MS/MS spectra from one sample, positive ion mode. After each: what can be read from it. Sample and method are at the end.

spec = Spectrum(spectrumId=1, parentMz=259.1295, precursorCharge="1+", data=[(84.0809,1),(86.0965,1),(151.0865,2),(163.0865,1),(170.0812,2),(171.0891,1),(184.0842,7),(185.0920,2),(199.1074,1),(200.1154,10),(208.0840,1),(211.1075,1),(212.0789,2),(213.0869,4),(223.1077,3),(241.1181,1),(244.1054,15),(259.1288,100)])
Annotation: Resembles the [M+H]+ spectrum of palythine (COC1C(=N)CC(O)(CO)CC1=NCC(=O)O, m/z 245.1132); the precursor differs by +CH2. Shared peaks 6, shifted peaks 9. That gives C11H18N2O5 ([M+H]+). The formula is firmer than the structure. It comes off at 53 s.
Peak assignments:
84.0809 C5H10N+
151.0865 C8H11N2O+
163.0865 C9H11N2O+
170.0812 C8H12NO3+
184.0842 C8H12N2O3+•
185.0920 C8H13N2O3+
199.1074 C9H15N2O3+
211.1075 C10H15N2O3+
212.0789 C9H12N2O4+•
213.0869 C9H13N2O4+
223.1077 C11H15N2O3+
241.1181 C11H17N2O4+
244.1054 C10H16N2O5+•
259.1288 C11H19N2O5+ precursor

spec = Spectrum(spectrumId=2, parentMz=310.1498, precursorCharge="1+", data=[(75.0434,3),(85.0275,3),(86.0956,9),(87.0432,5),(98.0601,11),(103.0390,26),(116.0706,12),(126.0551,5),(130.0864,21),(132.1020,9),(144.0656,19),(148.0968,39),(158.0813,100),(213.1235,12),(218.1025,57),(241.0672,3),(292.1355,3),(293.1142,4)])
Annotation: Ion formula C12H24NO8+; adduct and structure open. It comes off at 59 s.
Peak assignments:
86.0956 C5H12N+
87.0432 C4H7O2+
98.0601 C5H8NO+
103.0390 C4H7O3+
116.0706 C5H10NO2+
126.0551 C6H8NO2+
130.0864 C6H12NO2+
132.1020 C6H14NO2+
144.0656 C6H10NO3+
148.0968 C6H14NO3+
158.0813 C7H12NO3+
218.1025 C9H16NO5+

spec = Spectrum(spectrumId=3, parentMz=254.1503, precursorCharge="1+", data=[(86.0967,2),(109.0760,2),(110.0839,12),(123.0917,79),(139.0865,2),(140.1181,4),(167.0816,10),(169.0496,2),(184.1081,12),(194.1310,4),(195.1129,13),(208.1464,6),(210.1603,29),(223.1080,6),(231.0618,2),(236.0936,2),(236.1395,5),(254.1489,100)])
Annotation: Likely formula C12H19N3O3 ([M+H]+, ion C12H20N3O3+). It comes off at 60 s.
Peak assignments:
123.0917 C7H11N2+
140.1181 C7H14N3+
167.0816 C8H11N2O2+
184.1081 C8H14N3O2+
195.1129 C10H15N2O2+
210.1603 C11H20N3O+
223.1080 C11H15N2O3+
236.1395 C12H18N3O2+
254.1489 C12H20N3O3+ precursor

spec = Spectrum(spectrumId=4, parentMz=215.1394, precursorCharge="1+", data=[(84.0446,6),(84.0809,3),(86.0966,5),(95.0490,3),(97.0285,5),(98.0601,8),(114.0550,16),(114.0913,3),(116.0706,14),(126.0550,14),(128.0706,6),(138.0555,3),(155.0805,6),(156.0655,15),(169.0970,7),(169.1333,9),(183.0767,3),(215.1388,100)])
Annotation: Likely formula C10H18N2O3 ([M+H]+, ion C10H19N2O3+). It comes off at 62 s.
Peak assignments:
84.0446 C4H6NO+
84.0809 C5H10N+
86.0966 C5H12N+
95.0490 C6H7O+
97.0285 C5H5O2+
98.0601 C5H8NO+
114.0550 C5H8NO2+
114.0913 C6H12NO+
116.0706 C5H10NO2+
126.0550 C6H8NO2+
128.0706 C6H10NO2+
138.0555 C7H8NO2+
155.0805 C7H11N2O2+
156.0655 C7H10NO3+
169.0970 C8H13N2O2+
169.1333 C9H17N2O+
215.1388 C10H19N2O3+ precursor

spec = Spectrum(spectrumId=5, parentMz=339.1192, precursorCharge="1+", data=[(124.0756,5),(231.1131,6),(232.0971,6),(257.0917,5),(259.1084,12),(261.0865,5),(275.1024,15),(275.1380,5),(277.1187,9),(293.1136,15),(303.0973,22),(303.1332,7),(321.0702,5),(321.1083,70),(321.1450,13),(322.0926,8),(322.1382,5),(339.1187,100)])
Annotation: Likely formula C15H18N2O7 ([M+H]+, ion C15H19N2O7+). It comes off at 68 s.
Peak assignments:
124.0756 C7H10NO+
231.1131 C13H15N2O2+
232.0971 C13H14NO3+
257.0917 C14H13N2O3+
259.1084 C14H15N2O3+
261.0865 C13H13N2O4+
275.1024 C14H15N2O4+
277.1187 C14H17N2O4+
293.1136 C14H17N2O5+
303.0973 C15H15N2O5+
321.1083 C15H17N2O6+
322.0926 C15H16NO7+
339.1187 C15H19N2O7+ precursor

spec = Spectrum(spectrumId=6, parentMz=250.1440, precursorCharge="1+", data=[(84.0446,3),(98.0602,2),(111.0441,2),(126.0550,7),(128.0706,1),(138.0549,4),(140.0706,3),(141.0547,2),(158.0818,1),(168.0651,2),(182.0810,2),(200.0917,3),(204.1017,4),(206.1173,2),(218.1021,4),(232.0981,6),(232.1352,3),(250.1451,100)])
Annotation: Ion formula C14H20NO3+; adduct and structure open. It comes off at 69 s.
Peak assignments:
84.0446 C4H6NO+
98.0602 C5H8NO+
111.0441 C6H7O2+
126.0550 C6H8NO2+
128.0706 C6H10NO2+
138.0549 C7H8NO2+
140.0706 C7H10NO2+
141.0547 C7H9O3+
158.0818 C7H12NO3+
168.0651 C8H10NO3+
182.0810 C9H12NO3+
204.1017 C12H14NO2+
206.1173 C12H16NO2+
250.1451 C14H20NO3+ precursor

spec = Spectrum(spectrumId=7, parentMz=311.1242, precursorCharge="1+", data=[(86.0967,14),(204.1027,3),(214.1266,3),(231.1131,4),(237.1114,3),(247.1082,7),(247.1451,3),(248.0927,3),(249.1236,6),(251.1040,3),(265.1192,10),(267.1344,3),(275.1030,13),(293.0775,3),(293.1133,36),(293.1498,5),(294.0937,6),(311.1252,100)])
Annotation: Likely formula C14H18N2O6 ([M+H]+, ion C14H19N2O6+). It comes off at 71 s.
Peak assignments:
86.0967 C5H12N+
204.1027 C12H14NO2+
231.1131 C13H15N2O2+
237.1114 C13H17O4+
247.1082 C13H15N2O3+
248.0927 C13H14NO4+
249.1236 C13H17N2O3+
265.1192 C13H17N2O4+
267.1344 C13H19N2O4+
275.1030 C14H15N2O4+
293.1133 C14H17N2O5+
311.1252 C14H19N2O6+ precursor

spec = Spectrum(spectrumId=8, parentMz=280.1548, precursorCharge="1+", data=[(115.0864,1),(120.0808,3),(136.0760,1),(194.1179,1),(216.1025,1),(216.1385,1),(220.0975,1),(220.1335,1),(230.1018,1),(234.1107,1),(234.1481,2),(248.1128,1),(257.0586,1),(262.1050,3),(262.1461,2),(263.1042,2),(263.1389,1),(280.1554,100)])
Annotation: Ion formula C15H22NO4+; adduct and structure open. It comes off at 73 s.
Peak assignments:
120.0808 C8H10N+
136.0760 C8H10NO+
194.1179 C11H16NO2+
216.1025 C13H14NO2+
216.1385 C14H18NO+
220.0975 C12H14NO3+
220.1335 C13H18NO2+
234.1481 C14H20NO2+
280.1554 C15H22NO4+ precursor

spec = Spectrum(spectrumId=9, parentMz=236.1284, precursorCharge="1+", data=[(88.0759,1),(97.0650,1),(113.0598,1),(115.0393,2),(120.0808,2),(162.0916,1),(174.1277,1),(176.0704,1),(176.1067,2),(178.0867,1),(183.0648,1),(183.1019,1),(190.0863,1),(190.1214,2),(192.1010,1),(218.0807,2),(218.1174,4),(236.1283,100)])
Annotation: Ion formula C13H18NO3+; adduct and structure open. It comes off at 74 s.
Peak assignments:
88.0759 C4H10NO+
97.0650 C6H9O+
113.0598 C6H9O2+
115.0393 C5H7O3+
120.0808 C8H10N+
162.0916 C10H12NO+
174.1277 C12H16N+
176.0704 C10H10NO2+
176.1067 C11H14NO+
178.0867 C10H12NO2+
183.1019 C10H15O3+
190.0863 C11H12NO2+
192.1010 C11H14NO2+
218.1174 C13H16NO2+
236.1283 C13H18NO3+ precursor

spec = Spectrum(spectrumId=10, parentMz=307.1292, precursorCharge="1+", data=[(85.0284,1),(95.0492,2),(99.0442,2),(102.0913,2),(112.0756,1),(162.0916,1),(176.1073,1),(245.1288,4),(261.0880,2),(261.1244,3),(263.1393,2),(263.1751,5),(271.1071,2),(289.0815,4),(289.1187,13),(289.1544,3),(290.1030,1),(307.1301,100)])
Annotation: Ion formula C15H19N2O5+; adduct and structure open. It comes off at 75 s.
Peak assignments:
85.0284 C4H5O2+
95.0492 C6H7O+
99.0442 C5H7O2+
102.0913 C5H12NO+
112.0756 C6H10NO+
162.0916 C10H12NO+
176.1073 C11H14NO+
245.1288 C14H17N2O2+
263.1393 C14H19N2O3+
271.1071 C15H15N2O3+
289.1187 C15H17N2O4+
290.1030 C15H16NO5+
307.1301 C15H19N2O5+ precursor

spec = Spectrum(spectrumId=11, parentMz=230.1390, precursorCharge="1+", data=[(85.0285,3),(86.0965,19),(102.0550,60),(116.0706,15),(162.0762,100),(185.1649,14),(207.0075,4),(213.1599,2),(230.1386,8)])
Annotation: Likely formula C11H19NO4 ([M+H]+, ion C11H20NO4+). Likely class: Carboxylic acids and derivatives. It comes off at 76 s.
Peak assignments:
86.0965 C5H12N+
102.0550 C4H8NO2+
116.0706 C5H10NO2+
162.0762 C6H12NO4+
230.1386 C11H20NO4+ precursor

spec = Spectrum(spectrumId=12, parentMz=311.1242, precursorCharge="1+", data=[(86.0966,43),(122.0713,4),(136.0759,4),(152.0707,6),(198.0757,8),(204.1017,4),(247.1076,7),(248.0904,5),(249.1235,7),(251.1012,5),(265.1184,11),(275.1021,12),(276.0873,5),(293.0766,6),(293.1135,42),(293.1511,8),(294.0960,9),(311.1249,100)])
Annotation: Likely formula C14H18N2O6 ([M+H]+, ion C14H19N2O6+). It comes off at 77 s.
Peak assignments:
86.0966 C5H12N+
136.0759 C8H10NO+
152.0707 C8H10NO2+
198.0757 C9H12NO4+
204.1017 C12H14NO2+
247.1076 C13H15N2O3+
249.1235 C13H17N2O3+
265.1184 C13H17N2O4+
275.1021 C14H15N2O4+
276.0873 C14H14NO5+
293.1135 C14H17N2O5+
311.1249 C14H19N2O6+ precursor

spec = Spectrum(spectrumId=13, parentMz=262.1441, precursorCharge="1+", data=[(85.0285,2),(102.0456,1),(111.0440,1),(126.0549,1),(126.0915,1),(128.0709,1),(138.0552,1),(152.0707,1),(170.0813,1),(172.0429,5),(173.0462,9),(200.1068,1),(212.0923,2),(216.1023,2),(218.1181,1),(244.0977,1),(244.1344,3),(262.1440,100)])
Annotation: Ion formula C15H20NO3+; adduct and structure open. It comes off at 78 s.
Peak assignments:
85.0285 C4H5O2+
102.0456 C8H6+•
111.0440 C6H7O2+
126.0549 C6H8NO2+
126.0915 C7H12NO+
128.0709 C6H10NO2+
138.0552 C7H8NO2+
152.0707 C8H10NO2+
170.0813 C8H12NO3+
173.0462 C10H7NO2+•
200.1068 C13H14NO+
216.1023 C13H14NO2+
218.1181 C13H16NO2+
262.1440 C15H20NO3+ precursor

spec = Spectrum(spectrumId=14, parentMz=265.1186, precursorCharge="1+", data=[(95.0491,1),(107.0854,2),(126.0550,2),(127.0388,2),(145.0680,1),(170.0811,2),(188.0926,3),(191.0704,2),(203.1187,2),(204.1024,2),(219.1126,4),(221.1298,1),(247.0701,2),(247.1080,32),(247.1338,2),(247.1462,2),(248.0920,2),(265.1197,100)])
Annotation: Ion formula C13H17N2O4+; adduct and structure open. It comes off at 78 s.
Peak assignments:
95.0491 C6H7O+
107.0854 C8H11+
126.0550 C6H8NO2+
127.0388 C6H7O3+
170.0811 C8H12NO3+
188.0926 C8H14NO4+
191.0704 C11H11O3+
203.1187 C12H15N2O+
204.1024 C12H14NO2+
219.1126 C12H15N2O2+
247.1080 C13H15N2O3+
248.0920 C13H14NO4+
265.1197 C13H17N2O4+ precursor

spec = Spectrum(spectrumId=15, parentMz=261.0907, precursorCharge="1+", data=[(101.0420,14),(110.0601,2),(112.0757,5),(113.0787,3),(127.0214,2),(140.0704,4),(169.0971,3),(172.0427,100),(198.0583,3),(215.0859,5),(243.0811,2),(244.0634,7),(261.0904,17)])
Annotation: Likely formula C10H16N2O4S ([M+H]+, ion C10H17N2O4S+). Likely class: Carboxylic acids and derivatives. It comes off at 80 s.
Peak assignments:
101.0420 C5H9S+
112.0757 C6H10NO+
140.0704 C7H10NO2+
172.0427 C7H10NO2S+
215.0859 C9H15N2O2S+
244.0634 C10H14NO4S+
261.0904 C10H17N2O4S+ precursor

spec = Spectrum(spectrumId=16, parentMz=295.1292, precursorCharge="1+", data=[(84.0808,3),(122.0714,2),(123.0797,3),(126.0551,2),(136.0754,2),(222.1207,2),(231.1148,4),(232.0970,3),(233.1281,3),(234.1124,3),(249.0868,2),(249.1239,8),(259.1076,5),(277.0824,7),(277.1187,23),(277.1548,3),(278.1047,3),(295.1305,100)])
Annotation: Ion formula C14H19N2O5+; adduct and structure open. It comes off at 81 s.
Peak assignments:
84.0808 C5H10N+
123.0797 C8H11O+
126.0551 C6H8NO2+
136.0754 C8H10NO+
232.0970 C13H14NO3+
233.1281 C13H17N2O2+
234.1124 C13H16NO3+
249.0868 C12H13N2O4+
249.1239 C13H17N2O3+
259.1076 C14H15N2O3+
277.1187 C14H17N2O4+
295.1305 C14H19N2O5+ precursor

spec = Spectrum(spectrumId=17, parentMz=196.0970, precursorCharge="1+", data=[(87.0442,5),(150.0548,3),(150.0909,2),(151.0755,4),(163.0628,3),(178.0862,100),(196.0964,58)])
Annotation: Ion formula C10H14NO3+; adduct and structure open. It comes off at 81 s.
Peak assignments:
87.0442 C4H7O2+
151.0755 C9H11O2+
178.0862 C10H12NO2+
196.0964 C10H14NO3+ precursor

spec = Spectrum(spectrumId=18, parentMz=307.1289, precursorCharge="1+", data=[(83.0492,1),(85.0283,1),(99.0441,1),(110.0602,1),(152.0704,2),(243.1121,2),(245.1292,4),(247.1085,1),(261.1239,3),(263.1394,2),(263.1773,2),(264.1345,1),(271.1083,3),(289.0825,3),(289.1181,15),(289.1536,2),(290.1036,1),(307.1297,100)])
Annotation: Ion formula C15H19N2O5+; adduct and structure open. May be an in-source fragment. It comes off at 84 s.
Peak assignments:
83.0492 C5H7O+
85.0283 C4H5O2+
99.0441 C5H7O2+
110.0602 C6H8NO+
152.0704 C8H10NO2+
243.1121 C14H15N2O2+
245.1292 C14H17N2O2+
247.1085 C13H15N2O3+
261.1239 C14H17N2O3+
263.1394 C14H19N2O3+
271.1083 C15H15N2O3+
289.1181 C15H17N2O4+
307.1297 C15H19N2O5+ precursor

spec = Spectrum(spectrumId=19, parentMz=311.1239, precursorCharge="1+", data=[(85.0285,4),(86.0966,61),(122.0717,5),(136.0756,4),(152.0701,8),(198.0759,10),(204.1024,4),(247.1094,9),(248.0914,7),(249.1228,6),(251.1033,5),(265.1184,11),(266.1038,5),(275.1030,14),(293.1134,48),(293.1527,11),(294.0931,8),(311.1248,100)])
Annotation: Likely formula C14H18N2O6 ([M+H]+, ion C14H19N2O6+). It comes off at 84 s.
Peak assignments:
85.0285 C4H5O2+
86.0966 C5H12N+
136.0756 C8H10NO+
152.0701 C8H10NO2+
198.0759 C9H12NO4+
204.1024 C12H14NO2+
248.0914 C13H14NO4+
249.1228 C13H17N2O3+
251.1033 C12H15N2O4+
265.1184 C13H17N2O4+
275.1030 C14H15N2O4+
293.1134 C14H17N2O5+
311.1248 C14H19N2O6+ precursor

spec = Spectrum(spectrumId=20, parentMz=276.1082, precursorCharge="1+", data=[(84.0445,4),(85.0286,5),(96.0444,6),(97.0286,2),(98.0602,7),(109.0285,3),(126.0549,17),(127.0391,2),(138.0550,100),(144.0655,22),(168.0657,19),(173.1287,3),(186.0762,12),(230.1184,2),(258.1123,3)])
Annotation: Ion formula C11H18NO7+; adduct and structure open. It comes off at 84 s.
Peak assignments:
84.0445 C4H6NO+
85.0286 C4H5O2+
96.0444 C5H6NO+
98.0602 C5H8NO+
126.0549 C6H8NO2+
138.0550 C7H8NO2+
144.0655 C6H10NO3+
168.0657 C8H10NO3+
186.0762 C8H12NO4+

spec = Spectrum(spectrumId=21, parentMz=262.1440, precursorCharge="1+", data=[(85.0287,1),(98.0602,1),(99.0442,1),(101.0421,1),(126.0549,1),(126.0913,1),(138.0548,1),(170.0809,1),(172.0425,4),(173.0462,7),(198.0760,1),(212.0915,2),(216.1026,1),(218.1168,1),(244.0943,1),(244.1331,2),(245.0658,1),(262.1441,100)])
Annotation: Ion formula C15H20NO3+; adduct and structure open. It comes off at 85 s.
Peak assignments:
85.0287 C4H5O2+
98.0602 C5H8NO+
99.0442 C5H7O2+
126.0549 C6H8NO2+
126.0913 C7H12NO+
138.0548 C7H8NO2+
170.0809 C8H12NO3+
173.0462 C10H7NO2+•
216.1026 C13H14NO2+
218.1168 C13H16NO2+
244.1331 C15H18NO2+
262.1441 C15H20NO3+ precursor

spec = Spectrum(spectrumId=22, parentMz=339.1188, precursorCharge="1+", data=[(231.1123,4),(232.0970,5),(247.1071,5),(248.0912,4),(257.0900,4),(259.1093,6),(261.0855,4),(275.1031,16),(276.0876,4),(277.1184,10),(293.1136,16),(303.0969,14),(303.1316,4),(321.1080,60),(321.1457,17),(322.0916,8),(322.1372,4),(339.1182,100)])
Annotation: Likely formula C15H18N2O7 ([M+H]+, ion C15H19N2O7+). It comes off at 86 s.
Peak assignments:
231.1123 C13H15N2O2+
232.0970 C13H14NO3+
247.1071 C13H15N2O3+
248.0912 C13H14NO4+
275.1031 C14H15N2O4+
276.0876 C14H14NO5+
277.1184 C14H17N2O4+
293.1136 C14H17N2O5+
303.0969 C15H15N2O5+
321.1080 C15H17N2O6+
322.0916 C15H16NO7+
339.1182 C15H19N2O7+ precursor

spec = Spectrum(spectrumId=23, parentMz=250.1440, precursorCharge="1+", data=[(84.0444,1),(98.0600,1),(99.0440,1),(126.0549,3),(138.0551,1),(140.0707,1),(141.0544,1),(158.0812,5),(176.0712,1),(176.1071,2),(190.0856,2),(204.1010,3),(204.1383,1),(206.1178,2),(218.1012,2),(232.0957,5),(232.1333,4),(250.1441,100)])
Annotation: Ion formula C14H20NO3+; adduct and structure open. It comes off at 89 s.
Peak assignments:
84.0444 C4H6NO+
98.0600 C5H8NO+
99.0440 C5H7O2+
126.0549 C6H8NO2+
138.0551 C7H8NO2+
140.0707 C7H10NO2+
141.0544 C7H9O3+
158.0812 C7H12NO3+
176.0712 C10H10NO2+
176.1071 C11H14NO+
190.0856 C11H12NO2+
204.1010 C12H14NO2+
204.1383 C13H18NO+
206.1178 C12H16NO2+
232.1333 C14H18NO2+
250.1441 C14H20NO3+ precursor

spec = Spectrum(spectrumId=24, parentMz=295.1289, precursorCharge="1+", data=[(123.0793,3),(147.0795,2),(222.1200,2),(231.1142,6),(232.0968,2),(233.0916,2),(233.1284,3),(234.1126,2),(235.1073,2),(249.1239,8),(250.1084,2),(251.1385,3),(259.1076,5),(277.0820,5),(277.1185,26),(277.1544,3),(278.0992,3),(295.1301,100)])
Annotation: Ion formula C14H19N2O5+; adduct and structure open. It comes off at 90 s.
Peak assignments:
147.0795 C10H11O+
232.0968 C13H14NO3+
233.0916 C12H13N2O3+
233.1284 C13H17N2O2+
234.1126 C13H16NO3+
235.1073 C12H15N2O3+
249.1239 C13H17N2O3+
251.1385 C13H19N2O3+
259.1076 C14H15N2O3+
277.1185 C14H17N2O4+
295.1301 C14H19N2O5+ precursor

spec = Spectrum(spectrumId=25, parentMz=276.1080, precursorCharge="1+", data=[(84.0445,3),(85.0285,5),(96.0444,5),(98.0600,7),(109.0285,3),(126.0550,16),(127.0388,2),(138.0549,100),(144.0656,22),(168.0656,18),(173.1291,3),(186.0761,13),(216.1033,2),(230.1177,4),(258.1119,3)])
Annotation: Ion formula C11H18NO7+; adduct and structure open. It comes off at 90 s.
Peak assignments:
85.0285 C4H5O2+
96.0444 C5H6NO+
98.0600 C5H8NO+
126.0550 C6H8NO2+
138.0549 C7H8NO2+
144.0656 C6H10NO3+
168.0656 C8H10NO3+
186.0761 C8H12NO4+

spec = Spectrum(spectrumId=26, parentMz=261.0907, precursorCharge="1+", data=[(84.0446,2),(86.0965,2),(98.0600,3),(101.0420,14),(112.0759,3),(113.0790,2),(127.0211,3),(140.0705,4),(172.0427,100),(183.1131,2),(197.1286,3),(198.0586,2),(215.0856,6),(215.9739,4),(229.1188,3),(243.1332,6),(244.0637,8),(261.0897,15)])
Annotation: Likely formula C10H16N2O4S ([M+H]+, ion C10H17N2O4S+). Likely class: Carboxylic acids and derivatives. It comes off at 92 s.
Peak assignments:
101.0420 C5H9S+
172.0427 C7H10NO2S+
215.0856 C9H15N2O2S+
244.0637 C10H14NO4S+
261.0897 C10H17N2O4S+ precursor

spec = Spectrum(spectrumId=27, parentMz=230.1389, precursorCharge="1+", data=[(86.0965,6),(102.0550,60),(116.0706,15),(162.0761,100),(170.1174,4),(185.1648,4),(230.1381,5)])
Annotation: Ion formula C11H20NO4+; adduct and structure open. It comes off at 92 s.
Peak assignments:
86.0965 C5H12N+
102.0550 C4H8NO2+
116.0706 C5H10NO2+
162.0761 C6H12NO4+
170.1174 C9H16NO2+
230.1381 C11H20NO4+ precursor

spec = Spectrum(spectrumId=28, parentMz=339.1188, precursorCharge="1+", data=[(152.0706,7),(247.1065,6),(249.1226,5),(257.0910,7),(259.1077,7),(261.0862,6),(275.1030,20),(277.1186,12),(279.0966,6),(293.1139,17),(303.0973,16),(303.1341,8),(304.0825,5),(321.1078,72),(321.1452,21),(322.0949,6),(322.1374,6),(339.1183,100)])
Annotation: Likely formula C15H18N2O7 ([M+H]+, ion C15H19N2O7+). It comes off at 93 s.
Peak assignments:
152.0706 C8H10NO2+
249.1226 C13H17N2O3+
259.1077 C14H15N2O3+
261.0862 C13H13N2O4+
275.1030 C14H15N2O4+
277.1186 C14H17N2O4+
279.0966 C13H15N2O5+
293.1139 C14H17N2O5+
303.0973 C15H15N2O5+
304.0825 C15H14NO6+
321.1078 C15H17N2O6+
339.1183 C15H19N2O7+ precursor

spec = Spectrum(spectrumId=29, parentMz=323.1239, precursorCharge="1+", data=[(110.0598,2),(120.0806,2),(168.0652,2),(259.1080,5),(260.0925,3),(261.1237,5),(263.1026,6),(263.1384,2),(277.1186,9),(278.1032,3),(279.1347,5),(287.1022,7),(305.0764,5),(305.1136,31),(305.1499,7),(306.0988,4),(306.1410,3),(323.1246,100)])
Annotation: Ion formula C15H19N2O6+; adduct and structure open. It comes off at 93 s.
Peak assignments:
110.0598 C6H8NO+
120.0806 C8H10N+
168.0652 C8H10NO3+
259.1080 C14H15N2O3+
260.0925 C14H14NO4+
261.1237 C14H17N2O3+
263.1026 C13H15N2O4+
277.1186 C14H17N2O4+
278.1032 C14H16NO5+
279.1347 C14H19N2O4+
287.1022 C15H15N2O4+
305.1136 C15H17N2O5+
323.1246 C15H19N2O6+ precursor

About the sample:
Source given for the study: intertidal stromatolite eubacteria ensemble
MS platform: Q Exactive
Method: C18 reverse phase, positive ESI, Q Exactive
Setting: marine water
Material: pool water (dissolved organic matter)
Site: S9
Study: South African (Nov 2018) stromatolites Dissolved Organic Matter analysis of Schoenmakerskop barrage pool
